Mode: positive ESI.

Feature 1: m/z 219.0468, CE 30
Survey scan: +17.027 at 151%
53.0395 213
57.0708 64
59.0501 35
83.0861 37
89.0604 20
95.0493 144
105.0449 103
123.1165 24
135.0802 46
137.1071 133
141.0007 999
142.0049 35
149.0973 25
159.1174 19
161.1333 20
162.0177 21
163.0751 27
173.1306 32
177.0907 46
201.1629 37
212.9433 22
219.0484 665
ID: Best structure, with high confidence: Diphenylsulfone, O=S(=O)(c1ccccc1)c1ccccc1 (C12H10O2S, [M+H]+). Class: Benzene and substituted derivatives. (p = 0.91). Observed at 14.0 min.
Structure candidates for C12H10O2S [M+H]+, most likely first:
  Diphenylsulfone, O=S(=O)(c1ccccc1)c1ccccc1 0.91
  not listed 0.09
Assigned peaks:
  53.0395 C4H5+
  95.0493 C6H7O+
  141.0007 C6H5O2S+ (piece *S(=O)(=O)c1ccccc1)
  219.0484 precursor

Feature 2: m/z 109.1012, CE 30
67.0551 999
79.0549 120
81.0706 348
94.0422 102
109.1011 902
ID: Composition C8H13+; not identified further. (p = 1.00). Observed at 13.6 min.
Assigned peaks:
  67.0551 C5H7+ (loss of C3H6)
  79.0549 C6H7+ (loss of C2H6)
  81.0706 C6H9+ (loss of C2H4)
  109.1011 precursor

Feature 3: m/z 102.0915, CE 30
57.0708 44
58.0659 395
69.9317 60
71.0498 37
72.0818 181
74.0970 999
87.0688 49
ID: Composition C5H12NO+; not identified further. (p = 0.94). Observed at 13.5 min.
Assigned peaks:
  57.0708 C4H9+ (loss of CH3NO)
  58.0659 C3H8N+ (loss of C2H4O)
  72.0818 C4H10N+ (loss of CH2O)
  74.0970 C4H12N+ (loss of CO)

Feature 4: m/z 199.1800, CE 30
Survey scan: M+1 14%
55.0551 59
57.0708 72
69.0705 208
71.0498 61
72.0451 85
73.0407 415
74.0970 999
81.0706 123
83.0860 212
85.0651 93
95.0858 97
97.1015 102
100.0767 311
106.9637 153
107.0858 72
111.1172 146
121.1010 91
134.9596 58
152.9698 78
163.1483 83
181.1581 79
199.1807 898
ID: Likely formula C11H22N2O ([M+H]+, ion C11H23N2O+). (p = 0.90). Observed at 13.8 min.
Structure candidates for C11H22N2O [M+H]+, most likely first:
  3-cyclohexyl-1,1-diethylurea, CCN(CC)C(=O)NC1CCCCC1 0.10
  not listed 0.90
Assigned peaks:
  55.0551 C4H7+
  57.0708 C4H9+
  69.0705 C5H9+
  71.0498 C4H7O+
  72.0451 C3H6NO+
  73.0407 C2H5N2O+
  74.0970 C4H12N+
  81.0706 C6H9+
  83.0860 C6H11+
  85.0651 C5H9O+
  95.0858 C7H11+
  97.1015 C7H13+
  100.0767 C5H10NO+ (loss of C6H13N)
  107.0858 C8H11+ (loss of C3H12N2O)
  111.1172 C8H15+ (loss of C3H8N2O)
  121.1010 C9H13+ (loss of C2H10N2O)
  199.1807 precursor

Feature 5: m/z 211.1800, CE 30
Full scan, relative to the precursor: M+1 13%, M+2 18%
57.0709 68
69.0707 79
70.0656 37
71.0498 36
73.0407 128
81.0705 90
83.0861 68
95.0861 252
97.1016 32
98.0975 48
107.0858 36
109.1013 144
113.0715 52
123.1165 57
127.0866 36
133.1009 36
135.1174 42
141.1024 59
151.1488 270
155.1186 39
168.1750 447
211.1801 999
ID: Likely formula C12H22N2O ([M+H]+, ion C12H23N2O+). (p = 0.93). Observed at 13.8 min.
Assigned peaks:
  57.0709 C4H9+
  69.0707 C5H9+
  70.0656 C4H8N+
  71.0498 C4H7O+
  73.0407 C2H5N2O+
  81.0705 C6H9+
  83.0861 C6H11+
  95.0861 C7H11+
  97.1016 C7H13+
  98.0975 C6H12N+
  107.0858 C8H11+
  109.1013 C8H13+
  113.0715 C5H9N2O+ (loss of C7H14)
  123.1165 C9H15+ (loss of C3H8N2O)
  127.0866 C6H11N2O+ (loss of C6H12)
  133.1009 C10H13+ (loss of C2H10N2O)
  135.1174 C10H15+ (loss of C2H8N2O)
  141.1024 C7H13N2O+ (loss of C5H10)
  151.1488 C11H19+ (loss of CH4N2O)
  155.1186 C8H15N2O+ (loss of C4H8)
  168.1750 C11H22N+ (loss of HNCO)
  211.1801 precursor

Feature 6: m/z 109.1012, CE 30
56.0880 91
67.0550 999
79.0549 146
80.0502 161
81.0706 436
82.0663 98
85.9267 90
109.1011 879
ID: Composition C8H13+; not identified further. (p = 1.00). Observed at 13.4 min.
Assigned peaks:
  67.0550 C5H7+ (loss of C3H6)
  79.0549 C6H7+ (loss of C2H6)
  81.0706 C6H9+ (loss of C2H4)
  109.1011 precursor

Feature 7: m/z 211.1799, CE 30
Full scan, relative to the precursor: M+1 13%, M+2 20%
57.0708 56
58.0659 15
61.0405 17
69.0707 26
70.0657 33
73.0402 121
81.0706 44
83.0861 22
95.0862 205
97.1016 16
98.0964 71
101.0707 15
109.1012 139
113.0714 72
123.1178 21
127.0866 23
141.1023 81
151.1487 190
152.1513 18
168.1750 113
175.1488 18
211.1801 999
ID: Likely formula C12H22N2O ([M+H]+, ion C12H23N2O+). (p = 0.93). Observed at 13.7 min.
Assigned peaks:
  57.0708 C4H9+
  58.0659 C3H8N+
  69.0707 C5H9+
  70.0657 C4H8N+
  73.0402 C2H5N2O+
  81.0706 C6H9+
  83.0861 C6H11+
  95.0862 C7H11+
  97.1016 C7H13+
  98.0964 C6H12N+
  101.0707 C4H9N2O+
  109.1012 C8H13+
  113.0714 C5H9N2O+ (loss of C7H14)
  123.1178 C9H15+ (loss of C3H8N2O)
  127.0866 C6H11N2O+ (loss of C6H12)
  141.1023 C7H13N2O+ (loss of C5H10)
  151.1487 C11H19+ (loss of CH4N2O)
  168.1750 C11H22N+ (loss of HNCO)
  211.1801 precursor

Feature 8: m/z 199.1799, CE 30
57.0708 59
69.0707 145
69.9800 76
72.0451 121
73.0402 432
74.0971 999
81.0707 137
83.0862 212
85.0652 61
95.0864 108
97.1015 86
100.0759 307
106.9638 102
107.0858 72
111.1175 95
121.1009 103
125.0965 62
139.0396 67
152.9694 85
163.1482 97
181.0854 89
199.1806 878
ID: Likely formula C11H22N2O ([M+H]+, ion C11H23N2O+). (p = 0.90). Observed at 13.6 min.
Structure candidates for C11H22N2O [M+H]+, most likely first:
  3-cyclohexyl-1,1-diethylurea, CCN(CC)C(=O)NC1CCCCC1 0.10
  not listed 0.90
Assigned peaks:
  57.0708 C4H9+
  69.0707 C5H9+
  72.0451 C3H6NO+
  73.0402 C2H5N2O+
  74.0971 C4H12N+
  81.0707 C6H9+
  83.0862 C6H11+
  85.0652 C5H9O+
  95.0864 C7H11+
  97.1015 C7H13+
  100.0759 C5H10NO+ (loss of C6H13N)
  107.0858 C8H11+ (loss of C3H12N2O)
  111.1175 C8H15+ (loss of C3H8N2O)
  121.1009 C9H13+ (loss of C2H10N2O)
  125.0965 C8H13O+ (loss of C3H10N2)
  199.1806 precursor

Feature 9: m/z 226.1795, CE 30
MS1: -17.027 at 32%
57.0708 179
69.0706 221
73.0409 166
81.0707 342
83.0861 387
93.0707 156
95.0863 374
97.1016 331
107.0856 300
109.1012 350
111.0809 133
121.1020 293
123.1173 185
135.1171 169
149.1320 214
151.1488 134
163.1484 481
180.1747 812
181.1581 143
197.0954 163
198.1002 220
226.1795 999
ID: Composition C13H24NO2+; not identified further. (p = 1.00). Observed at 14.0 min.
Structure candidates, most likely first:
  13-amino-13-oxotridecanoic acid, NC(=O)CCCCCCCCCCCC(=O)O as [M+H-H2O]+ (in silico) 0.09
  azacyclotetradecane-2,14-dione, O=C1CCCCCCCCCCCC(=O)N1 as [M+H]+ 0.03
  12-(methylamino)-12-oxododecanoic acid, CNC(=O)CCCCCCCCCCC(=O)O as [M+H-H2O]+ 0.03
  not listed 0.85
Assigned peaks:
  57.0708 C4H9+
  69.0706 C5H9+
  81.0707 C6H9+
  83.0861 C6H11+
  93.0707 C7H9+
  95.0863 C7H11+
  97.1016 C7H13+
  107.0856 C8H11+
  109.1012 C8H13+
  111.0809 C7H11O+
  121.1020 C9H13+
  123.1173 C9H15+
  135.1171 C10H15+ (loss of C3H9NO2)
  149.1320 C11H17+ (loss of C2H7NO2)
  151.1488 C11H19+ (loss of C2H5NO2)
  163.1484 C12H19+ (loss of CH5NO2)
  180.1747 C12H22N+ (loss of CH2O2)
  226.1795 precursor

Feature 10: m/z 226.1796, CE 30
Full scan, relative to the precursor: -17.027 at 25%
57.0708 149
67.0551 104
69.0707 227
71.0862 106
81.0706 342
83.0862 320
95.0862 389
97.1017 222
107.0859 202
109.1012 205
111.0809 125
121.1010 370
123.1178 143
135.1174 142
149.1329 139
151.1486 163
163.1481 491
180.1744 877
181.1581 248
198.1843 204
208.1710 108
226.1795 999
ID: Composition C13H24NO2+; not identified further. (p = 1.00). Observed at 13.7 min.
Structure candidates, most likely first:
  13-amino-13-oxotridecanoic acid, NC(=O)CCCCCCCCCCCC(=O)O as [M+H-H2O]+ (in silico) 0.09
  azacyclotetradecane-2,14-dione, O=C1CCCCCCCCCCCC(=O)N1 as [M+H]+ 0.03
  12-(methylamino)-12-oxododecanoic acid, CNC(=O)CCCCCCCCCCC(=O)O as [M+H-H2O]+ 0.03
  not listed 0.85
Assigned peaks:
  57.0708 C4H9+
  67.0551 C5H7+
  69.0707 C5H9+
  71.0862 C5H11+
  81.0706 C6H9+
  83.0862 C6H11+
  95.0862 C7H11+
  97.1017 C7H13+
  107.0859 C8H11+
  109.1012 C8H13+
  111.0809 C7H11O+
  121.1010 C9H13+
  123.1178 C9H15+
  135.1174 C10H15+ (loss of C3H9NO2)
  149.1329 C11H17+ (loss of C2H7NO2)
  151.1486 C11H19+ (loss of C2H5NO2)
  163.1481 C12H19+ (loss of CH5NO2)
  180.1744 C12H22N+ (loss of CH2O2)
  208.1710 C13H22NO+ (loss of H2O)
  226.1795 precursor

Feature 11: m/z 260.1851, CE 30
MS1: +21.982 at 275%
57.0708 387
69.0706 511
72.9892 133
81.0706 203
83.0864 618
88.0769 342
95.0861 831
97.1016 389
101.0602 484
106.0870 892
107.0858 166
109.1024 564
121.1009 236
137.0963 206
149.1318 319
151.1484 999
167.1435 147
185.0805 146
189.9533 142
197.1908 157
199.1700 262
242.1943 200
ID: Composition C13H26NO4+; not identified further. (p = 0.99). Observed at 13.9 min.
Assigned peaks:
  57.0708 C4H9+
  69.0706 C5H9+
  81.0706 C6H9+
  83.0864 C6H11+
  88.0769 C4H10NO+
  95.0861 C7H11+
  97.1016 C7H13+
  101.0602 C5H9O2+
  106.0870 C4H12NO2+
  107.0858 C8H11+
  109.1024 C8H13+
  121.1009 C9H13+
  137.0963 C9H13O+
  151.1484 C11H19+
  167.1435 C11H19O+ (loss of C2H7NO3)
  199.1700 C12H23O2+ (loss of CH3NO2)

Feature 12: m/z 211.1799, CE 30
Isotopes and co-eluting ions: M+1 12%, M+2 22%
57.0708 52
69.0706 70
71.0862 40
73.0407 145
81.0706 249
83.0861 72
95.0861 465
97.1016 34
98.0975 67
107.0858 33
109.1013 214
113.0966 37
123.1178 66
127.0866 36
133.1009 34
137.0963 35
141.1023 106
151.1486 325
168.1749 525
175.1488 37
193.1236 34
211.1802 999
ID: Likely formula C12H22N2O ([M+H]+, ion C12H23N2O+). (p = 0.92). Observed at 14.0 min.
Assigned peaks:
  57.0708 C4H9+
  69.0706 C5H9+
  71.0862 C5H11+
  73.0407 C2H5N2O+
  81.0706 C6H9+
  83.0861 C6H11+
  95.0861 C7H11+
  97.1016 C7H13+
  98.0975 C6H12N+
  107.0858 C8H11+
  109.1013 C8H13+
  113.0966 C7H13O+ (loss of C5H10N2)
  123.1178 C9H15+ (loss of C3H8N2O)
  127.0866 C6H11N2O+ (loss of C6H12)
  133.1009 C10H13+ (loss of C2H10N2O)
  137.0963 C9H13O+ (loss of C3H10N2)
  141.1023 C7H13N2O+ (loss of C5H10)
  151.1486 C11H19+ (loss of CH4N2O)
  168.1749 C11H22N+ (loss of HNCO)
  211.1802 precursor

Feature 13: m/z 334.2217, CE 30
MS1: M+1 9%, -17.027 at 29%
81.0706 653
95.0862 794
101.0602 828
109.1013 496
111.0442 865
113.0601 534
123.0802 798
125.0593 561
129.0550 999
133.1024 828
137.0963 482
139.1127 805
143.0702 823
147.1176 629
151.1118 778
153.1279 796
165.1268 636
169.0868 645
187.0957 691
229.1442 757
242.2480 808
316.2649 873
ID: Composition C16H32NO6+; not identified further. (p = 0.97). Observed at 14.0 min.
Assigned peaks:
  81.0706 C6H9+
  95.0862 C7H11+
  101.0602 C5H9O2+
  109.1013 C8H13+
  111.0442 C6H7O2+
  113.0601 C6H9O2+
  123.0802 C8H11O+
  125.0593 C7H9O2+
  129.0550 C6H9O3+
  133.1024 C10H13+
  137.0963 C9H13O+
  139.1127 C9H15O+
  143.0702 C7H11O3+
  147.1176 C11H15+
  151.1118 C10H15O+
  153.1279 C10H17O+
  169.0868 C9H13O3+
  229.1442 C12H21O4+

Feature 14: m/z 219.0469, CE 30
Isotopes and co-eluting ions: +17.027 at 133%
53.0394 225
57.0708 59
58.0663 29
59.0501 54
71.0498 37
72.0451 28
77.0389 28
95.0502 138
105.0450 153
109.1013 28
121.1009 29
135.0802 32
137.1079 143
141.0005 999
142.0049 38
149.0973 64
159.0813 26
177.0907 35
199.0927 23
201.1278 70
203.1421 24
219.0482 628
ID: Best structure, with high confidence: Diphenylsulfone, O=S(=O)(c1ccccc1)c1ccccc1 (C12H10O2S, [M+H]+). Class: Benzene and substituted derivatives. (p = 0.91). Observed at 13.8 min.
Structure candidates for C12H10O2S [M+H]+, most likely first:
  Diphenylsulfone, O=S(=O)(c1ccccc1)c1ccccc1 0.91
  not listed 0.09
Assigned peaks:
  53.0394 C4H5+
  95.0502 C6H7O+
  141.0005 C6H5O2S+ (piece *S(=O)(=O)c1ccccc1)
  219.0482 precursor

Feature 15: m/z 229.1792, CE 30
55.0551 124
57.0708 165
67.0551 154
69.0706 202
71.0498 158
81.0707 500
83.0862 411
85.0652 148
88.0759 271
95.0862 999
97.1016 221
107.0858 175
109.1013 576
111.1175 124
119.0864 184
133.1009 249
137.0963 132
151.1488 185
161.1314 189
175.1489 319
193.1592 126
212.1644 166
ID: Likely formula C13H24O3 ([M+H]+, ion C13H25O3+). (p = 0.96). Observed at 13.5 min.
Assigned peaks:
  55.0551 C4H7+
  57.0708 C4H9+
  67.0551 C5H7+
  69.0706 C5H9+
  71.0498 C4H7O+
  81.0707 C6H9+
  83.0862 C6H11+
  85.0652 C5H9O+
  95.0862 C7H11+
  97.1016 C7H13+
  107.0858 C8H11+
  109.1013 C8H13+
  111.1175 C8H15+
  119.0864 C9H11+
  133.1009 C10H13+ (loss of C3H12O3)
  151.1488 C11H19+ (loss of C2H6O3)
  175.1489 C13H19+ (loss of 3 H2O)
  193.1592 C13H21O+ (loss of 2 H2O)

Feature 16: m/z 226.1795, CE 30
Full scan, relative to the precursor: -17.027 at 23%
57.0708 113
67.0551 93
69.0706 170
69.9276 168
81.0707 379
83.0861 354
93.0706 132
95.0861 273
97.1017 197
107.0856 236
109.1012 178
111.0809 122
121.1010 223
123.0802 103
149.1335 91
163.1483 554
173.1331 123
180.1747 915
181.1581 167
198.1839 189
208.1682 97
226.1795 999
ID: Composition C13H24NO2+; not identified further. (p = 1.00). Observed at 13.6 min.
Structure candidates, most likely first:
  13-amino-13-oxotridecanoic acid, NC(=O)CCCCCCCCCCCC(=O)O as [M+H-H2O]+ (in silico) 0.09
  azacyclotetradecane-2,14-dione, O=C1CCCCCCCCCCCC(=O)N1 as [M+H]+ 0.03
  12-(methylamino)-12-oxododecanoic acid, CNC(=O)CCCCCCCCCCC(=O)O as [M+H-H2O]+ 0.03
  not listed 0.85
Assigned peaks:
  57.0708 C4H9+
  67.0551 C5H7+
  69.0706 C5H9+
  81.0707 C6H9+
  83.0861 C6H11+
  93.0706 C7H9+
  95.0861 C7H11+
  97.1017 C7H13+
  107.0856 C8H11+
  109.1012 C8H13+
  111.0809 C7H11O+
  121.1010 C9H13+
  123.0802 C8H11O+
  149.1335 C11H17+ (loss of C2H7NO2)
  163.1483 C12H19+ (loss of CH5NO2)
  173.1331 C13H17+ (loss of 2 H2O + NH3)
  180.1747 C12H22N+ (loss of CH2O2)
  226.1795 precursor

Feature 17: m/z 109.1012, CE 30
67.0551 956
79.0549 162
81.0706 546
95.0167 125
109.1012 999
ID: Composition C8H13+; not identified further. (p = 1.00). Observed at 14.0 min.
Assigned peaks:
  67.0551 C5H7+ (loss of C3H6)
  79.0549 C6H7+ (loss of C2H6)
  81.0706 C6H9+ (loss of C2H4)
  109.1012 precursor

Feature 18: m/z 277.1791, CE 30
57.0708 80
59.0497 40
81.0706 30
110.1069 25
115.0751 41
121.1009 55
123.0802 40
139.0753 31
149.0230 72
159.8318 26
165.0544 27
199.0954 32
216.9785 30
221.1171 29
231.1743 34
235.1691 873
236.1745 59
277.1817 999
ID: Likely formula C17H24O3 ([M+H]+, ion C17H25O3+). (p = 0.94). Observed at 13.5 min.
Structure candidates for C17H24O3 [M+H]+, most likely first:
  (2,6-ditert-butyl-4-formylphenyl) acetate, CC(=O)Oc1c(C(C)(C)C)cc(C=O)cc1C(C)(C)C 0.25
  (3,6-ditert-butyl-2-formylphenyl) acetate, CC(=O)Oc1c(C(C)(C)C)ccc(C(C)(C)C)c1C=O 0.06
  (2,4-ditert-butyl-6-formylphenyl) acetate, CC(=O)Oc1c(C=O)cc(C(C)(C)C)cc1C(C)(C)C 0.05
  [3-(3,5,5-trimethylhexanoyl)phenyl] acetate, CC(=O)Oc1cccc(C(=O)CC(C)CC(C)(C)C)c1 0.04
  not listed 0.60
Assigned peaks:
  57.0708 C4H9+
  59.0497 C3H7O+
  115.0751 C6H11O2+
  121.1009 C9H13+
  123.0802 C8H11O+
  149.0230 C8H5O3+
  235.1691 C15H23O2+ (loss of C2H2O)
  277.1817 precursor

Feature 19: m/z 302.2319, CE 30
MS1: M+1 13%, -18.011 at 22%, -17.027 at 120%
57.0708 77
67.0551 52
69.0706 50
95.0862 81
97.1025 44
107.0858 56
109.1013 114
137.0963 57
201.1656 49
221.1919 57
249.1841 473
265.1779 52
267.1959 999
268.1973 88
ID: Likely formula C16H28O4 ([M+NH4]+, ion C16H32NO4+). (p = 0.95). Observed at 13.6 min.
Assigned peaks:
  57.0708 C4H9+
  67.0551 C5H7+
  69.0706 C5H9+
  95.0862 C7H11+
  107.0858 C8H11+
  109.1013 C8H13+
  137.0963 C9H13O+
  267.1959 C16H27O3+ (loss of H2O + NH3)

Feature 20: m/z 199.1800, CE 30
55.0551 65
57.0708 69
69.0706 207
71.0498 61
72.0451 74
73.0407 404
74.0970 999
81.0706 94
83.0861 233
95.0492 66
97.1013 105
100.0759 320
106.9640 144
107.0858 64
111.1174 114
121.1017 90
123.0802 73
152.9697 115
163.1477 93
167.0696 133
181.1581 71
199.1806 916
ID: Likely formula C11H22N2O ([M+H]+, ion C11H23N2O+). (p = 0.90). Observed at 13.9 min.
Structure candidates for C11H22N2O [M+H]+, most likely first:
  3-cyclohexyl-1,1-diethylurea, CCN(CC)C(=O)NC1CCCCC1 0.10
  not listed 0.90
Assigned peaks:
  55.0551 C4H7+
  57.0708 C4H9+
  69.0706 C5H9+
  71.0498 C4H7O+
  72.0451 C3H6NO+
  73.0407 C2H5N2O+
  74.0970 C4H12N+
  81.0706 C6H9+
  83.0861 C6H11+
  95.0492 C6H7O+
  97.1013 C7H13+
  100.0759 C5H10NO+ (loss of C6H13N)
  107.0858 C8H11+ (loss of C3H12N2O)
  111.1174 C8H15+ (loss of C3H8N2O)
  121.1017 C9H13+ (loss of C2H10N2O)
  199.1806 precursor

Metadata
Organism or sample type: Homo sapiens
Acquired on: Agilent 6545 QTOF
Genotype: KDM2B knockdown (shKDM2B)
Material: breast cancer cells
Extract: 80% methanol
Strain: MDA-MB-231
Sample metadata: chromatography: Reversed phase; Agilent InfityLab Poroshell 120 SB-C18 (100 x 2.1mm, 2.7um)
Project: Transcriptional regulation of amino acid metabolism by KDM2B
